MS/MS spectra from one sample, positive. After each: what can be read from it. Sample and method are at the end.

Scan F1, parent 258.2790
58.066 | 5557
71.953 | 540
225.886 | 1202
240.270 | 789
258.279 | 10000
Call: Composition C16H36NO+; not identified further. Estimated probability 0.99. Retention 137 s.
Annotated peaks: 258.279 C16H36NO+ precursor | 58.066 C3H8N+

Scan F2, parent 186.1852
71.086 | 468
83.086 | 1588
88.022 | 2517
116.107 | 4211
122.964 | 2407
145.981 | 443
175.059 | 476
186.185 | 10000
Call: Likely formula C11H23NO ([M+H]+, ion C11H24NO+). Estimated probability 0.94. Retention 147 s.
Annotated peaks: 186.185 C11H24NO+ precursor | 116.107 C6H14NO+ (loss of C5H10) | 83.086 C6H11+ (loss of C5H13NO) | 71.086 C5H11+ (loss of C6H13NO)
Possible structures for C11H23NO [M+H]+ (probability): CCC(C)CNC(=O)C(C)C(C)C (in silico) (0.12) | N-[(2S)-2-methylbutyl]hexanamide, CCCCCC(=O)NCC(C)CC (0.08) | 3-methyl-N-(2-methylbutyl)pentanamide, CCC(C)CNC(=O)CC(C)CC (0.08) | N-pentylhexanamide, CCCCCNC(=O)CCCCC (0.07) | other (0.65)

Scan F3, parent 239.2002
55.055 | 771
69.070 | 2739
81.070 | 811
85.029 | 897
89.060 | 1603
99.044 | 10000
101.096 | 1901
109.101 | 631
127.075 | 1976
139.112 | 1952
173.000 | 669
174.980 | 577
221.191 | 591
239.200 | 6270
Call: Composition C15H27O2+; not identified further. Estimated probability 1.00. Retention 157 s.
Annotated peaks: 239.200 C15H27O2+ precursor | 221.191 C15H25O+ (loss of H2O) | 139.112 C9H15O+ (loss of C6H12O) | 127.075 C7H11O2+ (loss of C8H16) | 109.101 C8H13+ (loss of C7H14O2) | 101.096 C6H13O+ (loss of C9H14O) | 99.044 C5H7O2+ (loss of C10H20) | 85.029 C4H5O2+ (loss of C11H22) | 81.070 C6H9+ (loss of C9H18O2) | 69.070 C5H9+ (loss of C10H18O2) | 55.055 C4H7+ (loss of C11H20O2)

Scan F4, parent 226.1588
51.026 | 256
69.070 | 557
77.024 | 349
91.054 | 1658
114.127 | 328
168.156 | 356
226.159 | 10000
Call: Composition C16H20N+; not identified further. Estimated probability 0.93. Retention 161 s.
Annotated peaks: 226.159 C16H20N+ precursor | 91.054 C7H7+ (loss of C9H13N) | 69.070 C5H9+ (loss of C11H11N)

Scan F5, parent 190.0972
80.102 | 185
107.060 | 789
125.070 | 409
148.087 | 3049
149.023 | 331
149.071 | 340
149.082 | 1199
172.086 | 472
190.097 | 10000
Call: Likely formula C10H11N3O ([M+H]+, ion C10H12N3O+). Estimated probability 0.90. Retention 345 s.
Annotated peaks: 190.097 C10H12N3O+ precursor | 172.086 C10H10N3+ (loss of H2O) | 149.071 C8H9N2O+ (loss of C2H3N) | 148.087 C8H10N3+ (loss of C2H2O) | 125.070 C6H9N2O+ (loss of C4H3N) | 107.060 C6H7N2+ (loss of C4H5NO)

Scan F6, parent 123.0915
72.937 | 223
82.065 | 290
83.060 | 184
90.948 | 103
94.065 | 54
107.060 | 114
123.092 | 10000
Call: Composition C7H11N2+; not identified further. Estimated probability 1.00. Retention 348 s.
Annotated peaks: 123.092 C7H11N2+ precursor | 107.060 C6H7N2+ (loss of CH4) | 94.065 C6H8N+ (loss of CH3N) | 83.060 C4H7N2+ (loss of C3H4) | 82.065 C5H8N+ (loss of C2H3N)

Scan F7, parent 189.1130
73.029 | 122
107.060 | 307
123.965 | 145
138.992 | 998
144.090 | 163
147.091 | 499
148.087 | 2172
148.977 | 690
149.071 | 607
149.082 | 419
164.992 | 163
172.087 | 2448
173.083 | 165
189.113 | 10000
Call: Composition C10H13N4+; not identified further. Estimated probability 0.99. Retention 350 s.
Annotated peaks: 189.113 C10H13N4+ precursor | 173.083 C9H9N4+ (loss of CH4) | 172.087 C10H10N3+ (loss of NH3) | 149.082 C7H9N4+ (loss of C3H4) | 148.087 C8H10N3+ (loss of C2H3N) | 147.091 C9H11N2+ (loss of CH2N2) | 107.060 C6H7N2+ (loss of C4H6N2)

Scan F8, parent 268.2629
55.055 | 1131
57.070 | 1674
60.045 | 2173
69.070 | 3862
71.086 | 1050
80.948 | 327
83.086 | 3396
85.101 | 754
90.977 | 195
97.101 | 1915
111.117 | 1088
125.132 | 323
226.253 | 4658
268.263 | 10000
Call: Best ion formula, uncertain: C17H34NO+. Estimated probability 0.88. Retention 354 s.
Annotated peaks: 268.263 C17H34NO+ precursor | 226.253 C15H32N+ (loss of C2H2O) | 125.132 C9H17+ (loss of C8H17NO) | 111.117 C8H15+ (loss of C9H19NO) | 97.101 C7H13+ (loss of C10H21NO) | 85.101 C6H13+ (loss of C11H21NO) | 83.086 C6H11+ (loss of C11H23NO) | 71.086 C5H11+ (loss of C12H23NO) | 69.070 C5H9+ (loss of C12H25NO) | 60.045 C2H6NO+ | 57.070 C4H9+ | 55.055 C4H7+

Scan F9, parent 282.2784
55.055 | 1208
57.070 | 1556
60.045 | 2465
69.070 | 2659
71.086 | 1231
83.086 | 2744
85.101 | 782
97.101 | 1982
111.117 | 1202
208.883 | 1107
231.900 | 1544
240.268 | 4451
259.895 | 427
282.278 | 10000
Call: Composition C18H36NO+; not identified further. Estimated probability 1.00. Retention 359 s.
Annotated peaks: 282.278 C18H36NO+ precursor | 240.268 C16H34N+ (loss of C2H2O) | 111.117 C8H15+ (loss of C10H21NO) | 97.101 C7H13+ (loss of C11H23NO) | 85.101 C6H13+ (loss of C12H23NO) | 83.086 C6H11+ (loss of C12H25NO) | 71.086 C5H11+ | 69.070 C5H9+ | 60.045 C2H6NO+ | 57.070 C4H9+ | 55.055 C4H7+
Possible structures (probability): N-[(E)-hexadec-2-enyl]acetamide, CCCCCCCCCCCCCC=CCNC(C)=O as [M+H]+ (0.32) | N-[(2S,3R)-3-hydroxyhexadecan-2-yl]acetamide, CCCCCCCCCCCCCC(O)C(C)NC(C)=O as [M+H-H2O]+ (0.08) | other (0.60)

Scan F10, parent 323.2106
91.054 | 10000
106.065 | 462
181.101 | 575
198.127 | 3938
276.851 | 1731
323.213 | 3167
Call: Likely formula C21H26N2O ([M+H]+, ion C21H27N2O+). Likely class: Benzene and substituted derivatives. Estimated probability 0.98. Retention 632 s.
Annotated peaks: 323.213 C21H27N2O+ precursor | 198.127 C14H16N+ (loss of C7H11NO) | 181.101 C14H13+ (loss of C7H14N2O) | 106.065 C7H8N+ | 91.054 C7H7+
Possible structures for C21H26N2O [M+H]+ (probability): 3-Cyclohexyl-1,1-dibenzylurea, O=C(NC1CCCCC1)N(Cc1ccccc1)Cc1ccccc1 (0.35) | other (0.65)

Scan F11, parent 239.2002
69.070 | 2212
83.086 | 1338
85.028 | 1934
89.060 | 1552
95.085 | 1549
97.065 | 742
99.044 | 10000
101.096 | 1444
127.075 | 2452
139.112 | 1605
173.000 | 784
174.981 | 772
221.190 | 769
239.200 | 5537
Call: Composition C15H27O2+; not identified further. Estimated probability 1.00. Retention 638 s.
Annotated peaks: 239.200 C15H27O2+ precursor | 221.190 C15H25O+ (loss of H2O) | 139.112 C9H15O+ (loss of C6H12O) | 127.075 C7H11O2+ (loss of C8H16) | 101.096 C6H13O+ (loss of C9H14O) | 99.044 C5H7O2+ (loss of C10H20) | 97.065 C6H9O+ (loss of C9H18O) | 95.085 C7H11+ (loss of C8H16O2) | 85.028 C4H5O2+ (loss of C11H22) | 83.086 C6H11+ (loss of C9H16O2) | 69.070 C5H9+ (loss of C10H18O2)

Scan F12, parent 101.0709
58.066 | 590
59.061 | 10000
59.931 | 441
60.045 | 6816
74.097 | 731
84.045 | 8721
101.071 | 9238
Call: Composition C4H9N2O+; not identified further. Likely class: Carboxylic acids and derivatives. Estimated probability 1.00. Retention 827 s.
Annotated peaks: 101.071 C4H9N2O+ precursor | 84.045 C4H6NO+ (loss of NH3) | 60.045 C2H6NO+ (loss of C2H3N) | 59.061 C2H7N2+ (loss of C2H2O) | 58.066 C3H8N+ (loss of HNCO)

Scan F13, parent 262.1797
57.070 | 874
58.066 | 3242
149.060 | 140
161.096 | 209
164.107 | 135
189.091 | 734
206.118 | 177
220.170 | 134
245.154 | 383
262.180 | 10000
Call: Composition C16H24NO2+; not identified further. Estimated probability 1.00. Retention 828 s.
Annotated peaks: 262.180 C16H24NO2+ precursor | 245.154 C16H21O2+ (loss of NH3) | 220.170 C14H22NO+ (loss of C2H2O) | 206.118 C12H16NO2+ (loss of C4H8) | 189.091 C12H13O2+ (loss of C4H11N) | 164.107 C10H14NO+ (loss of C6H10O) | 161.096 C11H13O+ (loss of C5H11NO) | 149.060 C9H9O2+ (loss of C7H15N) | 58.066 C3H8N+ | 57.070 C4H9+

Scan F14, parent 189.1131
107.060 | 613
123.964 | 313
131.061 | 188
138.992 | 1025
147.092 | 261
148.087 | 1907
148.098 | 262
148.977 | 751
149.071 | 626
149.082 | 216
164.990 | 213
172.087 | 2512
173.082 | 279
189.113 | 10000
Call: Composition C10H13N4+; not identified further. Estimated probability 0.99. Retention 830 s.
Annotated peaks: 189.113 C10H13N4+ precursor | 173.082 C9H9N4+ (loss of CH4) | 172.087 C10H10N3+ (loss of NH3) | 149.082 C7H9N4+ (loss of C3H4) | 148.087 C8H10N3+ (loss of C2H3N) | 147.092 C9H11N2+ (loss of CH2N2) | 131.061 C8H7N2+ (loss of C2H6N2) | 107.060 C6H7N2+ (loss of C4H6N2)

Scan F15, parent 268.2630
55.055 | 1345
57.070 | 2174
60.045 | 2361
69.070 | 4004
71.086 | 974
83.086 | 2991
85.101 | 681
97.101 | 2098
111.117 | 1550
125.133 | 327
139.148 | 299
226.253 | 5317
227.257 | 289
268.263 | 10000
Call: Best ion formula, uncertain: C17H34NO+. Estimated probability 0.88. Retention 834 s.
Annotated peaks: 268.263 C17H34NO+ precursor | 226.253 C15H32N+ (loss of C2H2O) | 139.148 C10H19+ (loss of C7H15NO) | 125.133 C9H17+ (loss of C8H17NO) | 111.117 C8H15+ (loss of C9H19NO) | 97.101 C7H13+ (loss of C10H21NO) | 85.101 C6H13+ (loss of C11H21NO) | 83.086 C6H11+ (loss of C11H23NO) | 71.086 C5H11+ (loss of C12H23NO) | 69.070 C5H9+ (loss of C12H25NO) | 60.045 C2H6NO+ | 57.070 C4H9+ | 55.055 C4H7+

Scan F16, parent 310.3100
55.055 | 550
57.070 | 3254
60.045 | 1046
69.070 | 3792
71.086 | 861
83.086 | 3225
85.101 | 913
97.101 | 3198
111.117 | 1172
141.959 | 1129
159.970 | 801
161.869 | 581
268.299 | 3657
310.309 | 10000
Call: Composition C20H40NO+; not identified further. Estimated probability 1.00. Retention 841 s.
Annotated peaks: 310.309 C20H40NO+ precursor | 268.299 C18H38N+ (loss of C2H2O) | 111.117 C8H15+ (loss of C12H25NO) | 97.101 C7H13+ | 85.101 C6H13+ | 83.086 C6H11+ | 71.086 C5H11+ | 69.070 C5H9+ | 60.045 C2H6NO+ | 57.070 C4H9+ | 55.055 C4H7+
Possible structures for C20H39NO [M+H]+ (probability): N-[(Z)-octadec-9-enyl]acetamide, CCCCCCCCC=CCCCCCCCCNC(C)=O (0.30) | other (0.70)

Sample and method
MS platform: Q Exactive
Method: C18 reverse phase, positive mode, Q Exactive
Run type: blank
Project: ONR Primary - Rat - plasma
Repository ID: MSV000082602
